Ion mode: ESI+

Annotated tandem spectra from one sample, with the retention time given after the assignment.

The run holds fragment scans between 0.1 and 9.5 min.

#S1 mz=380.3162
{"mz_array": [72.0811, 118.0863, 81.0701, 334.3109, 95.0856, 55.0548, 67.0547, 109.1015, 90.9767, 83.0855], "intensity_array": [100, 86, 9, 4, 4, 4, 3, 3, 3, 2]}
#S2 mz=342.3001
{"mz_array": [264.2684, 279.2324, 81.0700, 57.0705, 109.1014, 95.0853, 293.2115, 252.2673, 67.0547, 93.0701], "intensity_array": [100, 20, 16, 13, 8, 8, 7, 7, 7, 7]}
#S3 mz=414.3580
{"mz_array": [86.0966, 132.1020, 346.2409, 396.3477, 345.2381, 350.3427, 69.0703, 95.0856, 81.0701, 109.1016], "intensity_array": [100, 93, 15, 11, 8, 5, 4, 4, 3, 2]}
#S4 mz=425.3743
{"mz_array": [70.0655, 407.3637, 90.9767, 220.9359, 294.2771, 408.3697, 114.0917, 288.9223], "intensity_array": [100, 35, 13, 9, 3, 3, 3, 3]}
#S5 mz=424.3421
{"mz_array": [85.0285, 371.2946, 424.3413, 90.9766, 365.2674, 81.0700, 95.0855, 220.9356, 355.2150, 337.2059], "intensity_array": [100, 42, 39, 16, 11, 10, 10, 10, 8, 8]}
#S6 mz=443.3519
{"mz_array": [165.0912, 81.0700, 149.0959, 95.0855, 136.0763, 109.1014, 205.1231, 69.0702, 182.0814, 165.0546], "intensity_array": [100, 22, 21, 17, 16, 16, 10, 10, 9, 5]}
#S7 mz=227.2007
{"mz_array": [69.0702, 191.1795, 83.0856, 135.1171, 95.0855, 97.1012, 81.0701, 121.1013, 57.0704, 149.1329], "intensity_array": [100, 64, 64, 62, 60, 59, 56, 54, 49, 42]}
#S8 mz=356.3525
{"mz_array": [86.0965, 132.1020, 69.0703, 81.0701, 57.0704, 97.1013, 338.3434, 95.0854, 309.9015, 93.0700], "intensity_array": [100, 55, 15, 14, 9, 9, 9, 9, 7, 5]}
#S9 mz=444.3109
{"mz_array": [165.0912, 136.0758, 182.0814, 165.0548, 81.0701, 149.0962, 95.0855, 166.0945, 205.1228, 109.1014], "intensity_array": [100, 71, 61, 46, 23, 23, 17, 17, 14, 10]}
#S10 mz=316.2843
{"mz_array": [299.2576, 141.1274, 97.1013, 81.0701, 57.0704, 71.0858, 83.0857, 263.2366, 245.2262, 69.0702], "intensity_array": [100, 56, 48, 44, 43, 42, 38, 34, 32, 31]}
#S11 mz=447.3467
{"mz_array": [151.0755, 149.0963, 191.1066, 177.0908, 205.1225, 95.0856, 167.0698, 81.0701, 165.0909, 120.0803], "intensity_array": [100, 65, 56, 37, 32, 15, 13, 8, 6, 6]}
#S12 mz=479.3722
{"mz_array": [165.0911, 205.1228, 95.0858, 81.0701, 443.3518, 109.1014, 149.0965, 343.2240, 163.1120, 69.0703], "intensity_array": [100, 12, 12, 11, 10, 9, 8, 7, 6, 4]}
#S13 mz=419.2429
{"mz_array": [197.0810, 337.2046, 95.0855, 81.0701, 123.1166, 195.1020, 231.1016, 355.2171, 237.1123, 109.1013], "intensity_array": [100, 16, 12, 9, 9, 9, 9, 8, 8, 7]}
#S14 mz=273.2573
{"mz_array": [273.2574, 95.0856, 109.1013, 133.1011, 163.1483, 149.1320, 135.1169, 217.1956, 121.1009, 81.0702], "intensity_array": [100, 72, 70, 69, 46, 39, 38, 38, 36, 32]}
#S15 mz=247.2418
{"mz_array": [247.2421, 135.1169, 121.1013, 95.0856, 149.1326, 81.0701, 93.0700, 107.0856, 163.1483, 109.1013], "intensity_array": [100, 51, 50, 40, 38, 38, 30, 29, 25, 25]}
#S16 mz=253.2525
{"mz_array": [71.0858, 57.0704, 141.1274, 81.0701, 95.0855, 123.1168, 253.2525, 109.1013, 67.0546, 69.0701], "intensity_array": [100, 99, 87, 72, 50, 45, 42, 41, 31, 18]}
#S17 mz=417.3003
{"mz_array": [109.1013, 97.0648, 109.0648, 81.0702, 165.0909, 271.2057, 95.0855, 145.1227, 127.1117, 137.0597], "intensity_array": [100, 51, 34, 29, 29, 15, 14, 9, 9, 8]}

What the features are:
S1 (380.3162): C23H42NO3+; most likely C23H41NO3 as [M+H]+. No structure assigned. Likely class: Carboxylic acids and derivatives. Estimated probability 0.96. RT 7.6 min.
Peak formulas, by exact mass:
m/z 334.3109 C22H40NO+ (CH2O2 lost)
m/z 118.0863 C5H12NO2+
m/z 95.0856 C7H11+
m/z 81.0701 C6H9+
m/z 72.0811 C4H10N+
S2 (342.3001): Lipid Cer 20:1;O2 (C20H39NO3, [M+H]+); chains and positions are not fixed. RT 6.8 min.
Peak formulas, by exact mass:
m/z 279.2324 C18H31O2+ (C2H9NO lost)
m/z 264.2684 C18H34N+ (C2H6O3 lost)
m/z 252.2673 C17H34N+ (C3H6O3 lost)
m/z 109.1014 C8H13+
m/z 95.0853 C7H11+
m/z 93.0701 C7H9+
m/z 81.0700 C6H9+
m/z 67.0547 C5H7+
m/z 57.0705 C4H9+
S3 (414.3580): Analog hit: 3-hydroxyhexadecanoyl leucine | CCCCCCCCCCCCCC(O)CC(=O)NC(CC(C)C)C(=O)O | [M+H]+ | delta +28.0313 | +C2H4. So [M+H]+ of C24H47NO4. Reads as C2H4 more (chain two carbons longer, or two methyls). The formula is firmer than the structure. RT 7.0 min.
Peak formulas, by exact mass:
m/z 396.3477 C24H46NO3+ (H2O lost)
m/z 350.3427 C23H44NO+ (CH2O2 + H2O lost)
m/z 132.1020 C6H14NO2+
m/z 109.1016 C8H13+
m/z 95.0856 C7H11+
m/z 86.0966 C5H12N+
m/z 81.0701 C6H9+
m/z 69.0703 C5H9+
S4 (425.3743): Tentative composition C25H49N2O3+. Estimated probability 0.60. RT 7.5 min.
Peak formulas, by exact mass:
m/z 407.3637 C25H47N2O2+ (H2O lost)
m/z 70.0655 C4H8N+
S5 (424.3421): [M+H]+ of CAR 18:2, C25H45NO4 (rule-based lipid annotation). The chain is known only by its carbons and double bonds. RT 6.7 min.
Peak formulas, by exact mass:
m/z 424.3413 C25H46NO4+ (precursor)
m/z 371.2946 C25H39O2+ (2 H2O + NH3 lost)
m/z 365.2674 C22H37O4+ (C3H9N lost)
m/z 95.0855 C7H11+
m/z 85.0285 C4H5O2+
m/z 81.0700 C6H9+
S6 (443.3519): The ion is C29H47O3+. Likely class: Prenol lipids. Estimated probability 1.00. RT 7.1 min.
Ranked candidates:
17% 13'-carboxy-alpha-tocopherol, Cc1c(C)c2c(c(C)c1O)CCC(C)(CCCC(C)CCCC(C)CCCC(C)C(=O)O)O2 as [M+H-H2O]+
6% CC(C)=CCCC(C)=CCCC(C)=CCCC(C)(O)CCc1c(C)c(O)c(C)c(C)c1O as [M+H]+
4% CC(C=O)=CCCC(C)CCCC(C)CCCC1(C)CCc2c(C)c(O)c(C)c(C)c2O1 as [M+H]+ (in silico)
73% none of these
Peak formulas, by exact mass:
m/z 205.1231 C13H17O2+
m/z 165.0912 C10H13O2+
m/z 165.0546 C9H9O3+
m/z 149.0959 C10H13O+
m/z 109.1014 C8H13+
m/z 95.0855 C7H11+
m/z 81.0700 C6H9+
m/z 69.0702 C5H9+
S7 (227.2007): C14H27O2+; most likely C14H26O2 as [M+H]+. No structure assigned. Likely class: Fatty Acyls. Estimated probability 0.90. RT 6.9 min.
Peak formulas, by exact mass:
m/z 191.1795 C14H23+ (2 H2O lost)
m/z 149.1329 C11H17+ (C3H10O2 lost)
m/z 121.1013 C9H13+
m/z 97.1012 C7H13+
m/z 95.0855 C7H11+
m/z 83.0856 C6H11+
m/z 81.0701 C6H9+
m/z 69.0702 C5H9+
m/z 57.0704 C4H9+
S8 (356.3525): C22H46NO2+; most likely C22H45NO2 as [M+H]+. No structure assigned. Likely class: Carboxylic acids and derivatives. Estimated probability 0.88. RT 7.7 min.
Peak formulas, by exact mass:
m/z 338.3434 C22H44NO+ (H2O lost)
m/z 132.1020 C6H14NO2+
m/z 97.1013 C7H13+
m/z 95.0854 C7H11+
m/z 93.0700 C7H9+
m/z 86.0965 C5H12N+
m/z 81.0701 C6H9+
m/z 69.0703 C5H9+
m/z 57.0704 C4H9+
S9 (444.3109): [M+H]+ of FA 18:2 amide of tyrosine, C27H41NO4; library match, given at the level the spectrum supports. Double-bond position and branching are not determined. RT 7.1 min.
Peak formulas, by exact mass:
m/z 205.1228 C13H17O2+
m/z 182.0814 C9H12NO3+
m/z 165.0912 C10H13O2+
m/z 165.0548 C9H9O3+
m/z 149.0962 C10H13O+
m/z 136.0758 C8H10NO+
m/z 109.1014 C8H13+
m/z 95.0855 C7H11+
m/z 81.0701 C6H9+
S10 (316.2843): C18H38NO3+; most likely C18H34O3 as [M+NH4]+. No structure assigned. Likely class: Fatty Acyls. RT 7.1 min.
Ranked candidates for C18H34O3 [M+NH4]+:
30% 10-Oxooctadecanoic acid, CCCCCCCCC(=O)CCCCCCCCC(=O)O
11% FA 18:1+1O, CCCCCCCCC1OC1CCCCCCCC(=O)O
59% none of these
Peak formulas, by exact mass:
m/z 299.2576 C18H35O3+ (NH3 lost)
m/z 263.2366 C18H31O+ (2 H2O + NH3 lost)
m/z 245.2262 C18H29+ (H9NO3 lost)
m/z 141.1274 C9H17O+
m/z 97.1013 C7H13+
m/z 83.0857 C6H11+
m/z 81.0701 C6H9+
m/z 71.0858 C5H11+
m/z 69.0702 C5H9+
m/z 57.0704 C4H9+
S11 (447.3467): The ion is C28H47O4+. Likely class: Prenol lipids. RT 6.7 min.
Peak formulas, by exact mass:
m/z 205.1225 C13H17O2+
m/z 191.1066 C12H15O2+
m/z 177.0908 C11H13O2+
m/z 167.0698 C9H11O3+
m/z 165.0909 C10H13O2+
m/z 151.0755 C9H11O2+
m/z 149.0963 C10H13O+
m/z 95.0856 C7H11+
m/z 81.0701 C6H9+
S12 (479.3722): C29H51O5+; most likely C29H50O5 as [M+H]+. No structure assigned. Likely class: Prenol lipids. RT 7.1 min.
Ranked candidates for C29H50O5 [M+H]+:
30% Cc1c(C)c2c(c(C)c1O)CCC(C)(CCCC(C)CCCC(C)(O)CCC(O)C(C)(C)O)O2
12% Cc1c(C)c2c(c(C)c1O)CCC(C)(CCCC(CO)CCCC(CO)CCCC(C)CO)O2
6% CCC(O)C(O)CCC(C)(O)CCCC(C)CCCC1(C)CCc2c(C)c(O)c(C)c(C)c2O1
52% none of these
Peak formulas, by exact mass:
m/z 443.3518 C29H47O3+ (2 H2O lost)
m/z 205.1228 C13H17O2+
m/z 165.0911 C10H13O2+
m/z 163.1120 C11H15O+
m/z 149.0965 C10H13O+
m/z 109.1014 C8H13+
m/z 95.0858 C7H11+
m/z 81.0701 C6H9+
S13 (419.2429): The ion is C24H35O6+. RT 6.6 min.
Peak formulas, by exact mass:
m/z 237.1123 C13H17O4+
m/z 231.1016 C14H15O3+
m/z 197.0810 C10H13O4+
m/z 195.1020 C11H15O3+
m/z 123.1166 C9H15+
m/z 109.1013 C8H13+
m/z 95.0855 C7H11+
m/z 81.0701 C6H9+
S14 (273.2573): The ion is C20H33+. Estimated probability 1.00. RT 7.6 min.
Peak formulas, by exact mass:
m/z 273.2574 C20H33+ (precursor)
m/z 217.1956 C16H25+ (C4H8 lost)
m/z 163.1483 C12H19+
m/z 149.1320 C11H17+
m/z 135.1169 C10H15+
m/z 133.1011 C10H13+
m/z 121.1009 C9H13+
m/z 109.1013 C8H13+
m/z 95.0856 C7H11+
m/z 81.0702 C6H9+
S15 (247.2418): The ion is C18H31+. Estimated probability 1.00. RT 6.9 min.
Peak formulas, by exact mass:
m/z 247.2421 C18H31+ (precursor)
m/z 163.1483 C12H19+ (C6H12 lost)
m/z 149.1326 C11H17+ (C7H14 lost)
m/z 135.1169 C10H15+
m/z 121.1013 C9H13+
m/z 109.1013 C8H13+
m/z 107.0856 C8H11+
m/z 95.0856 C7H11+
m/z 93.0700 C7H9+
m/z 81.0701 C6H9+
S16 (253.2525): The ion is C17H33O+. Likely class: Fatty Acyls. RT 7.1 min.
Peak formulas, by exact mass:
m/z 253.2525 C17H33O+ (precursor)
m/z 141.1274 C9H17O+
m/z 123.1168 C9H15+
m/z 109.1013 C8H13+
m/z 95.0855 C7H11+
m/z 81.0701 C6H9+
m/z 71.0858 C5H11+
m/z 69.0701 C5H9+
m/z 67.0546 C5H7+
m/z 57.0704 C4H9+
S17 (417.3003): The ion is C26H41O4+. Likely class: Steroids and steroid derivatives. RT 7.0 min.
Peak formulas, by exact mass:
m/z 271.2057 C19H27O+
m/z 165.0909 C10H13O2+
m/z 145.1227 C8H17O2+
m/z 137.0597 C8H9O2+
m/z 127.1117 C8H15O+
m/z 109.1013 C8H13+
m/z 109.0648 C7H9O+
m/z 97.0648 C6H9O+
m/z 95.0855 C7H11+
m/z 81.0702 C6H9+
